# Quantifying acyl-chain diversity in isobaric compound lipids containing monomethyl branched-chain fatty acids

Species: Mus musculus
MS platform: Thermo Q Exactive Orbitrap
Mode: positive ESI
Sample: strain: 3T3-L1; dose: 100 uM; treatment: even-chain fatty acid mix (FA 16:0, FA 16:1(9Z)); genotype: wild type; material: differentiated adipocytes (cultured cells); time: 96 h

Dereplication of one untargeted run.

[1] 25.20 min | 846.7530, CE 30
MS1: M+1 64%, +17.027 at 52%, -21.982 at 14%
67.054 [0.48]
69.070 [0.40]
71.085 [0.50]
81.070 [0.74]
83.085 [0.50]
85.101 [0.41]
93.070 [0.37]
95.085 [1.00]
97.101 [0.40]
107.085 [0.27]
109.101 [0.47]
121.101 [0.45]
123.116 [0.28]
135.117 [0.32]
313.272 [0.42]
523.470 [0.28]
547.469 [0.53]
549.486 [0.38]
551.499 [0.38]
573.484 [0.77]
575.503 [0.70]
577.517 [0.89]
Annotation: Lipid: TG 50:3 (C53H96O6, [M+NH4]+).
Peak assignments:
67.054 C5H7+
69.070 C5H9+
71.085 C5H11+
81.070 C6H9+
83.085 C6H11+
85.101 C6H13+
93.070 C7H9+
95.085 C7H11+
97.101 C7H13+
107.085 C8H11+
109.101 C8H13+
121.101 C9H13+
123.116 C9H15+
135.117 C10H15+
313.272 C19H37O3+
523.470 C33H63O4+
547.469 C35H63O4+
549.486 C35H65O4+
573.484 C37H65O4+
575.503 C37H67O4+
577.517 C37H69O4+

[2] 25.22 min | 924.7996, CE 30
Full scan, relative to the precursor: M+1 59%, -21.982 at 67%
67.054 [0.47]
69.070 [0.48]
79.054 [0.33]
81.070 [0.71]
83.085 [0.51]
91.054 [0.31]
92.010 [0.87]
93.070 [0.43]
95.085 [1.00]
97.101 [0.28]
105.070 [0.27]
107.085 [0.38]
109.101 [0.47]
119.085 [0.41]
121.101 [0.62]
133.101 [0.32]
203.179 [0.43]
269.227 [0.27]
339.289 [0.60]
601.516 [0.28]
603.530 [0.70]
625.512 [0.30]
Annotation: Tentative composition C59H106NO6+.
Peak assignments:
67.054 C5H7+
69.070 C5H9+
79.054 C6H7+
81.070 C6H9+
83.085 C6H11+
91.054 C7H7+
93.070 C7H9+
95.085 C7H11+
97.101 C7H13+
105.070 C8H9+
107.085 C8H11+
109.101 C8H13+
119.085 C9H11+
121.101 C9H13+
133.101 C10H13+
203.179 C15H23+
339.289 C21H39O3+
601.516 C39H69O4+

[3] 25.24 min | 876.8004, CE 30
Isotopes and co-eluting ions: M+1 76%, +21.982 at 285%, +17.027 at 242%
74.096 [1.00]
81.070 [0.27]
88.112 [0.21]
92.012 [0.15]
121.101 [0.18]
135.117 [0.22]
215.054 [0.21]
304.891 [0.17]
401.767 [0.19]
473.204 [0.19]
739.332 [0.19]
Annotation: Ion formula C55H106NO6+; adduct and structure open. Confidence 0.92.
Peak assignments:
74.096 C4H12N+
81.070 C6H9+
88.112 C5H14N+
121.101 C9H13+
135.117 C10H15+
215.054 C9H11O6+

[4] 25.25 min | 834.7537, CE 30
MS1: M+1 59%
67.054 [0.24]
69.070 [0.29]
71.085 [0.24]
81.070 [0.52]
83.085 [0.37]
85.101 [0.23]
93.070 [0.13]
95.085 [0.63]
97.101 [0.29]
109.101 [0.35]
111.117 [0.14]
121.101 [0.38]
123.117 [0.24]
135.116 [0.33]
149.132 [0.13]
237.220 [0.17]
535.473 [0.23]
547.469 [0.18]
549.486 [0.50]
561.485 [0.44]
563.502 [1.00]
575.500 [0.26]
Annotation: [M+NH4]+ of TG 49:2, C52H96O6 (rule-based lipid annotation). Only the total of carbons and double bonds is known.
Peak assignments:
67.054 C5H7+
69.070 C5H9+
71.085 C5H11+
81.070 C6H9+
83.085 C6H11+
85.101 C6H13+
93.070 C7H9+
95.085 C7H11+
97.101 C7H13+
109.101 C8H13+
111.117 C8H15+
121.101 C9H13+
123.117 C9H15+
135.116 C10H15+
149.132 C11H17+
237.220 C16H29O+
549.486 C35H65O4+
561.485 C36H65O4+
563.502 C36H67O4+
575.500 C37H67O4+

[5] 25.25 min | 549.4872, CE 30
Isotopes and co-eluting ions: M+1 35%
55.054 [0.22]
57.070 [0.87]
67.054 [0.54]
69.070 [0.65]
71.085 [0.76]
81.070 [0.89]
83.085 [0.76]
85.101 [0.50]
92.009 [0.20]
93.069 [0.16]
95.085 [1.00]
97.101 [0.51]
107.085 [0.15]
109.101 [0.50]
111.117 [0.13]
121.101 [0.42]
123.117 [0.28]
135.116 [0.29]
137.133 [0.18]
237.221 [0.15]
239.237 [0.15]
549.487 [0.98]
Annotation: Ion formula C35H65O4+; adduct and structure open. Likely class: Glycerolipids. Confidence 1.00.
Peak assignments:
55.054 C4H7+
57.070 C4H9+
67.054 C5H7+
69.070 C5H9+
71.085 C5H11+
81.070 C6H9+
83.085 C6H11+
85.101 C6H13+
93.069 C7H9+
95.085 C7H11+
97.101 C7H13+
107.085 C8H11+
109.101 C8H13+
111.117 C8H15+
121.101 C9H13+
123.117 C9H15+
135.116 C10H15+
137.133 C10H17+
237.221 C16H29O+
239.237 C16H31O+
549.487 C35H65O4+ precursor

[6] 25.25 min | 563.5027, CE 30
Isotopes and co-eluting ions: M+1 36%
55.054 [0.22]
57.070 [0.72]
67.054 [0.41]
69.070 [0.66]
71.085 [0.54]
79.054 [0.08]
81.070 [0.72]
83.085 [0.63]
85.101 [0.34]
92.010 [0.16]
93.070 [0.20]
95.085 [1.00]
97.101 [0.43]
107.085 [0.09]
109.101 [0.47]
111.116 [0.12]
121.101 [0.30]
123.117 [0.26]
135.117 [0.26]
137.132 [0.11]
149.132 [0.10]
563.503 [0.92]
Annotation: Ion formula C36H67O4+; adduct and structure open. Likely class: Glycerolipids. Confidence 0.99.
Peak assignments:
55.054 C4H7+
57.070 C4H9+
67.054 C5H7+
69.070 C5H9+
71.085 C5H11+
79.054 C6H7+
81.070 C6H9+
83.085 C6H11+
85.101 C6H13+
93.070 C7H9+
95.085 C7H11+
97.101 C7H13+
107.085 C8H11+
109.101 C8H13+
111.116 C8H15+
121.101 C9H13+
123.117 C9H15+
135.117 C10H15+
137.132 C10H17+
149.132 C11H17+
563.503 C36H67O4+ precursor

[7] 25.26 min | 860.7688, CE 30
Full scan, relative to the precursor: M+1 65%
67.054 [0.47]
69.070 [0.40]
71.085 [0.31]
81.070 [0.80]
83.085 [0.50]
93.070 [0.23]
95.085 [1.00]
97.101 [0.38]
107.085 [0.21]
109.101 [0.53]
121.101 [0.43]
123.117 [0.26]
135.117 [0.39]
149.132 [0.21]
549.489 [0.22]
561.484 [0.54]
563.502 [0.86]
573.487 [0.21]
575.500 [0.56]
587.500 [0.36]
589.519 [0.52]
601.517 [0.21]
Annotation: Lipid: TG 51:3 (C54H98O6, [M+NH4]+).
Peak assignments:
67.054 C5H7+
69.070 C5H9+
71.085 C5H11+
81.070 C6H9+
83.085 C6H11+
93.070 C7H9+
95.085 C7H11+
97.101 C7H13+
107.085 C8H11+
109.101 C8H13+
121.101 C9H13+
123.117 C9H15+
135.117 C10H15+
149.132 C11H17+
561.484 C36H65O4+
563.502 C36H67O4+
573.487 C37H65O4+
587.500 C38H67O4+
589.519 C38H69O4+
601.517 C39H69O4+

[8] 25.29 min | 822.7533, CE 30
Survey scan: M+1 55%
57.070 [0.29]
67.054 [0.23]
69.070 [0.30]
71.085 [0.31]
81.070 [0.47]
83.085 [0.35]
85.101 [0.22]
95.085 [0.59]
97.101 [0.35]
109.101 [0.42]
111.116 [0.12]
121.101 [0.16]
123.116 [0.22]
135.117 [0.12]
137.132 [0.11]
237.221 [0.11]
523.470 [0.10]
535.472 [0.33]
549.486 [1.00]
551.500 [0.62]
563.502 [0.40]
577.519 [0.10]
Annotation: Level 3: TG 48:1 | C51H96O6 | [M+NH4]+. Sum composition; the individual chains are not resolved.
Peak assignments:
57.070 C4H9+
67.054 C5H7+
69.070 C5H9+
71.085 C5H11+
81.070 C6H9+
83.085 C6H11+
85.101 C6H13+
95.085 C7H11+
97.101 C7H13+
109.101 C8H13+
111.116 C8H15+
121.101 C9H13+
123.116 C9H15+
135.117 C10H15+
137.132 C10H17+
237.221 C16H29O+
523.470 C33H63O4+
535.472 C34H63O4+
549.486 C35H65O4+
551.500 C35H67O4+
563.502 C36H67O4+
577.519 C37H69O4+

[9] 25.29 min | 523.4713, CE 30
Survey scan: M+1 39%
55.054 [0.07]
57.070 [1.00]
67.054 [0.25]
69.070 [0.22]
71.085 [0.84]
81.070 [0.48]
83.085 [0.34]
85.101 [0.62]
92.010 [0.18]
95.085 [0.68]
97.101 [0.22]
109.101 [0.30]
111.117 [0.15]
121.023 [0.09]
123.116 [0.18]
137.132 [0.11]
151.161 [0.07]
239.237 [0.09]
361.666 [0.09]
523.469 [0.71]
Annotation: Ion formula C33H63O4+; adduct and structure open. Likely class: Glycerolipids. Confidence 1.00.
Peak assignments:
55.054 C4H7+
57.070 C4H9+
67.054 C5H7+
69.070 C5H9+
71.085 C5H11+
81.070 C6H9+
83.085 C6H11+
85.101 C6H13+
95.085 C7H11+
97.101 C7H13+
109.101 C8H13+
111.117 C8H15+
123.116 C9H15+
137.132 C10H17+
239.237 C16H31O+
523.469 C33H63O4+ precursor

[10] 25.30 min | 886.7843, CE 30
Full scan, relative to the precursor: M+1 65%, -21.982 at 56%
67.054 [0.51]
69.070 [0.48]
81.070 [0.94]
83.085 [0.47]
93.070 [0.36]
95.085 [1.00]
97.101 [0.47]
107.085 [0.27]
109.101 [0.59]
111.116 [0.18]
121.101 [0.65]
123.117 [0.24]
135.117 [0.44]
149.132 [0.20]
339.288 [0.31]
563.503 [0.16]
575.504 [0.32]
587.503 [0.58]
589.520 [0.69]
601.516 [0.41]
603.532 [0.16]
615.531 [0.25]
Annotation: Lipid: TG 53:4 (C56H100O6, [M+NH4]+).
Peak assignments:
67.054 C5H7+
69.070 C5H9+
81.070 C6H9+
83.085 C6H11+
93.070 C7H9+
95.085 C7H11+
97.101 C7H13+
107.085 C8H11+
109.101 C8H13+
111.116 C8H15+
121.101 C9H13+
123.117 C9H15+
135.117 C10H15+
149.132 C11H17+
339.288 C21H39O3+
563.503 C36H67O4+
575.504 C37H67O4+
587.503 C38H67O4+
601.516 C39H69O4+
603.532 C39H71O4+
615.531 C40H71O4+

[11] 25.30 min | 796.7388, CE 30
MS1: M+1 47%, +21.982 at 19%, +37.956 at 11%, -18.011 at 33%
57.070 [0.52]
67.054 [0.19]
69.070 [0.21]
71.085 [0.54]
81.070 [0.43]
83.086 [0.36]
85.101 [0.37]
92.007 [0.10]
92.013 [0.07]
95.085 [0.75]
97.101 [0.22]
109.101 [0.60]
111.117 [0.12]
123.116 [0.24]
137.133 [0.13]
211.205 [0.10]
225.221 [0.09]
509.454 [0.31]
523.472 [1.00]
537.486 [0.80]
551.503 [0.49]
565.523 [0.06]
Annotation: triacylglycerol; TG 46:0; C49H94O6; [M+NH4]+.
Peak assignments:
57.070 C4H9+
67.054 C5H7+
69.070 C5H9+
71.085 C5H11+
81.070 C6H9+
83.086 C6H11+
85.101 C6H13+
95.085 C7H11+
97.101 C7H13+
109.101 C8H13+
111.117 C8H15+
123.116 C9H15+
137.133 C10H17+
211.205 C14H27O+
225.221 C15H29O+
509.454 C32H61O4+
523.472 C33H63O4+
537.486 C34H65O4+
551.503 C35H67O4+

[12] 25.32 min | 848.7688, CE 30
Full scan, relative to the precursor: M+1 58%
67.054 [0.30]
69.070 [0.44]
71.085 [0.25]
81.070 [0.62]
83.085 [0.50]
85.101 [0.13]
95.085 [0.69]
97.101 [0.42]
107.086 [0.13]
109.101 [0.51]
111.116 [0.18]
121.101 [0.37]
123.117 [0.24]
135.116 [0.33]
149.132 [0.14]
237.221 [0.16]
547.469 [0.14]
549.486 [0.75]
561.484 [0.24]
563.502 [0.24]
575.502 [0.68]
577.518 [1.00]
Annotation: Level 3: TG 50:2 | C53H98O6 | [M+NH4]+.
Peak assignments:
67.054 C5H7+
69.070 C5H9+
71.085 C5H11+
81.070 C6H9+
83.085 C6H11+
85.101 C6H13+
95.085 C7H11+
97.101 C7H13+
107.086 C8H11+
109.101 C8H13+
111.116 C8H15+
121.101 C9H13+
123.117 C9H15+
135.116 C10H15+
149.132 C11H17+
237.221 C16H29O+
547.469 C35H63O4+
549.486 C35H65O4+
563.502 C36H67O4+
575.502 C37H67O4+
577.518 C37H69O4+

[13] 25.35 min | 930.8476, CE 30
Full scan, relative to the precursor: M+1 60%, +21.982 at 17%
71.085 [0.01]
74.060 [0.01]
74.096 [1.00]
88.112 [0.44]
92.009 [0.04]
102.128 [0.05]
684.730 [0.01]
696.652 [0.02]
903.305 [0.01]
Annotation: Ion formula C59H112NO6+; adduct and structure open. Likely class: Glycerolipids. Confidence 0.97.

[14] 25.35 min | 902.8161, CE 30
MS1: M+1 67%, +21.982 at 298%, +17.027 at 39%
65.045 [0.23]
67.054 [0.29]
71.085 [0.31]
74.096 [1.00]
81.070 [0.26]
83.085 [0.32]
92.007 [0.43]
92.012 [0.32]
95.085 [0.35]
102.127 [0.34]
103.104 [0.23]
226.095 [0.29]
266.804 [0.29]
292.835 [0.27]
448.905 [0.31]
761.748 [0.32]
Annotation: Ion formula C57H108NO6+; adduct and structure open. Confidence 0.97.
Peak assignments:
67.054 C5H7+
71.085 C5H11+
81.070 C6H9+
83.085 C6H11+
95.085 C7H11+

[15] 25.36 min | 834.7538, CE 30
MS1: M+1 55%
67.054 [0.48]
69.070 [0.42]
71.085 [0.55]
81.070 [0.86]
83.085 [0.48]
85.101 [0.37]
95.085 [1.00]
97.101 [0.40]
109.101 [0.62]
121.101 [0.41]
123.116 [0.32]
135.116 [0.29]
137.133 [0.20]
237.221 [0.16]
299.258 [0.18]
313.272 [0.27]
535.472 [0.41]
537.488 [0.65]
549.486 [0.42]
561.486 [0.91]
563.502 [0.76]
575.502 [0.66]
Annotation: triacylglycerol; TG 49:2; C52H96O6; [M+NH4]+.
Peak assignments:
67.054 C5H7+
69.070 C5H9+
71.085 C5H11+
81.070 C6H9+
83.085 C6H11+
85.101 C6H13+
95.085 C7H11+
97.101 C7H13+
109.101 C8H13+
121.101 C9H13+
123.116 C9H15+
135.116 C10H15+
137.133 C10H17+
237.221 C16H29O+
299.258 C18H35O3+
313.272 C19H37O3+
535.472 C34H63O4+
537.488 C34H65O4+
549.486 C35H65O4+
561.486 C36H65O4+
563.502 C36H67O4+
575.502 C37H67O4+

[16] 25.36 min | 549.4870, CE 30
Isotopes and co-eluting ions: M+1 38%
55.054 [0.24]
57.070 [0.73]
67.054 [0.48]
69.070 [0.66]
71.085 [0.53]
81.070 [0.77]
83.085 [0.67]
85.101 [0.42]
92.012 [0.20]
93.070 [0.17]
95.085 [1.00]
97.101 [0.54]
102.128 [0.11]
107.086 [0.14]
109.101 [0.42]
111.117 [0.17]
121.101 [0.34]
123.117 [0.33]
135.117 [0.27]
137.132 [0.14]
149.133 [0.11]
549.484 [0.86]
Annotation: Likely formula C35H66O5 ([M+H-H2O]+, ion C35H65O4+). Likely class: Glycerolipids. Confidence 0.97.
Peak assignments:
55.054 C4H7+
57.070 C4H9+
67.054 C5H7+
69.070 C5H9+
71.085 C5H11+
81.070 C6H9+
83.085 C6H11+
85.101 C6H13+
93.070 C7H9+
95.085 C7H11+
97.101 C7H13+
107.086 C8H11+
109.101 C8H13+
111.117 C8H15+
121.101 C9H13+
123.117 C9H15+
135.117 C10H15+
137.132 C10H17+
149.133 C11H17+
549.484 C35H65O4+ precursor

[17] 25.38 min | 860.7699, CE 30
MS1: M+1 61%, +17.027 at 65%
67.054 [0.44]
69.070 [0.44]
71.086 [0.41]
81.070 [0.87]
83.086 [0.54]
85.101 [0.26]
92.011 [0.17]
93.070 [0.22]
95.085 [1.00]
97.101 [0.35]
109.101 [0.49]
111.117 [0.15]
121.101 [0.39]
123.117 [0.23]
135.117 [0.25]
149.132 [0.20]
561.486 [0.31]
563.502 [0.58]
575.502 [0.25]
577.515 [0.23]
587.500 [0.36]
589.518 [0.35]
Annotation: Level 3: TG 51:3 | C54H98O6 | [M+NH4]+.
Peak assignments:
67.054 C5H7+
69.070 C5H9+
71.086 C5H11+
81.070 C6H9+
83.086 C6H11+
85.101 C6H13+
93.070 C7H9+
95.085 C7H11+
97.101 C7H13+
109.101 C8H13+
111.117 C8H15+
121.101 C9H13+
123.117 C9H15+
135.117 C10H15+
149.132 C11H17+
561.486 C36H65O4+
563.502 C36H67O4+
575.502 C37H67O4+
589.518 C38H69O4+

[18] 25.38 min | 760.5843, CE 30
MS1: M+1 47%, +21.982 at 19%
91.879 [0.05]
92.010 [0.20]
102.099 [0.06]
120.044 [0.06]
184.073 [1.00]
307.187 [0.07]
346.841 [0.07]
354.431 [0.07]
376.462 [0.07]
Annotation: PC 34:1, C42H82NO8P, [M+H]+; phosphatidylcholine by its class-specific fragments.
Peak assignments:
120.044 C7H6NO+
184.073 C5H15NO4P+

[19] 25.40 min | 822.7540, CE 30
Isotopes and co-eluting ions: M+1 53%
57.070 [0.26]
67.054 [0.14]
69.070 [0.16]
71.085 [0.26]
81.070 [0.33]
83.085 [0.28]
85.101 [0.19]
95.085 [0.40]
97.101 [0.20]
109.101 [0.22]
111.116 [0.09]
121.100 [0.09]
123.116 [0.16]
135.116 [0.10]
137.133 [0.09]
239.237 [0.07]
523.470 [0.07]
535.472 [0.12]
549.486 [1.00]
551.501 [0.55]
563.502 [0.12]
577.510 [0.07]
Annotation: Lipid: TG 48:1 (C51H96O6, [M+NH4]+).
Peak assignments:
57.070 C4H9+
67.054 C5H7+
69.070 C5H9+
71.085 C5H11+
81.070 C6H9+
83.085 C6H11+
85.101 C6H13+
95.085 C7H11+
97.101 C7H13+
109.101 C8H13+
111.116 C8H15+
121.100 C9H13+
123.116 C9H15+
135.116 C10H15+
137.133 C10H17+
239.237 C16H31O+
523.470 C33H63O4+
535.472 C34H63O4+
549.486 C35H65O4+
551.501 C35H67O4+
563.502 C36H67O4+

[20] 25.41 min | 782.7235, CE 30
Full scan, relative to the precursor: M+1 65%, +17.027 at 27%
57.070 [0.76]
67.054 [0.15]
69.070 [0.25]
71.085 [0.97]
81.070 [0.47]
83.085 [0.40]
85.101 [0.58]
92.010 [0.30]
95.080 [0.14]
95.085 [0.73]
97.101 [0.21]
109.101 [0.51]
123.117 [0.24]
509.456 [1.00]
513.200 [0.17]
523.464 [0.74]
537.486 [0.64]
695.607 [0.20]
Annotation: Tentative composition C48H96NO6+.
Peak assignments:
57.070 C4H9+
67.054 C5H7+
69.070 C5H9+
71.085 C5H11+
81.070 C6H9+
83.085 C6H11+
85.101 C6H13+
95.085 C7H11+
97.101 C7H13+
109.101 C8H13+
123.117 C9H15+
509.456 C32H61O4+
537.486 C34H65O4+

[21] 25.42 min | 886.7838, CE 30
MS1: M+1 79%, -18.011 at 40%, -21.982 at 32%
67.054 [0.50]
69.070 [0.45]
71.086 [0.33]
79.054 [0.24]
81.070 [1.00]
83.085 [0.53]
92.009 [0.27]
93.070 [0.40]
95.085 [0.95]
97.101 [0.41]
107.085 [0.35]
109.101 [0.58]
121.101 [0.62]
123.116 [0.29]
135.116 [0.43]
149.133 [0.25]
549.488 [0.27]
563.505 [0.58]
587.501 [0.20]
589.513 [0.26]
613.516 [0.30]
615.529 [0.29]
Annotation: triacylglycerol; TG 53:4; C56H100O6; [M+NH4]+. Only the total of carbons and double bonds is known.
Peak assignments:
67.054 C5H7+
69.070 C5H9+
71.086 C5H11+
79.054 C6H7+
81.070 C6H9+
83.085 C6H11+
93.070 C7H9+
95.085 C7H11+
97.101 C7H13+
107.085 C8H11+
109.101 C8H13+
121.101 C9H13+
123.116 C9H15+
135.116 C10H15+
149.133 C11H17+
549.488 C35H65O4+
587.501 C38H67O4+
613.516 C40H69O4+

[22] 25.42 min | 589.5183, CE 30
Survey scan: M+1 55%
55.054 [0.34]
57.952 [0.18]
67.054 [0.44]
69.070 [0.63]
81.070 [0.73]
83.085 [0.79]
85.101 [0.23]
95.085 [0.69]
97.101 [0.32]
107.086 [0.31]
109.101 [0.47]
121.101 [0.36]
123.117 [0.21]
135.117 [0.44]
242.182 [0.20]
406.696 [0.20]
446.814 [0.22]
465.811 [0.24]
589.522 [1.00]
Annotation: No confident match or formula.

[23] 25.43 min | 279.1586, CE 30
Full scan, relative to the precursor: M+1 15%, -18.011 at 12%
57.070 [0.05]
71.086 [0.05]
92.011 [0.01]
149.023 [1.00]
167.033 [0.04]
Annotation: Ion formula C16H23O4+; adduct and structure open. Likely class: Benzene and substituted derivatives. Confidence 1.00.
Peak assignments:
57.070 C4H9+
71.086 C5H11+
149.023 C8H5O3+ (C8H18O lost)

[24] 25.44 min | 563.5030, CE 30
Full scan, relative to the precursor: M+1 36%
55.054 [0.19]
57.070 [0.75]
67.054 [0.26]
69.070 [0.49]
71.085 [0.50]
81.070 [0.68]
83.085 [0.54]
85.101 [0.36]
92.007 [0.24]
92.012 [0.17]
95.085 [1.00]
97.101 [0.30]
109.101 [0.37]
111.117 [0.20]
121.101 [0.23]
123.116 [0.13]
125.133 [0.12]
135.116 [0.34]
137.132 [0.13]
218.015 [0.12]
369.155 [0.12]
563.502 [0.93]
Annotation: Ion formula C36H67O4+; adduct and structure open. Likely class: Glycerolipids. Confidence 0.99.
Peak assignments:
55.054 C4H7+
57.070 C4H9+
67.054 C5H7+
69.070 C5H9+
71.085 C5H11+
81.070 C6H9+
83.085 C6H11+
85.101 C6H13+
95.085 C7H11+
97.101 C7H13+
109.101 C8H13+
111.117 C8H15+
121.101 C9H13+
123.116 C9H15+
125.133 C9H17+
135.116 C10H15+
137.132 C10H17+
563.502 C36H67O4+ precursor

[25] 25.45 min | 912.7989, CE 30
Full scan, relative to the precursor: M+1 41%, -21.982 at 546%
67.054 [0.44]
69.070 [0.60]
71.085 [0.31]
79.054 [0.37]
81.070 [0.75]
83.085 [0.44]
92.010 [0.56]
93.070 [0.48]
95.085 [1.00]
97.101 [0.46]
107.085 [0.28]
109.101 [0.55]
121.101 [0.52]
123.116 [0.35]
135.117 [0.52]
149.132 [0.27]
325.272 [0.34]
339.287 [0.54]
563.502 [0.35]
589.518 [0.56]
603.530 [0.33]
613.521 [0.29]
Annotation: Tentative composition C58H106NO6+.
Peak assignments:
67.054 C5H7+
69.070 C5H9+
71.085 C5H11+
79.054 C6H7+
81.070 C6H9+
83.085 C6H11+
93.070 C7H9+
95.085 C7H11+
97.101 C7H13+
107.085 C8H11+
109.101 C8H13+
121.101 C9H13+
123.116 C9H15+
135.117 C10H15+
149.132 C11H17+
325.272 C20H37O3+
339.287 C21H39O3+
563.502 C36H67O4+
589.518 C38H69O4+
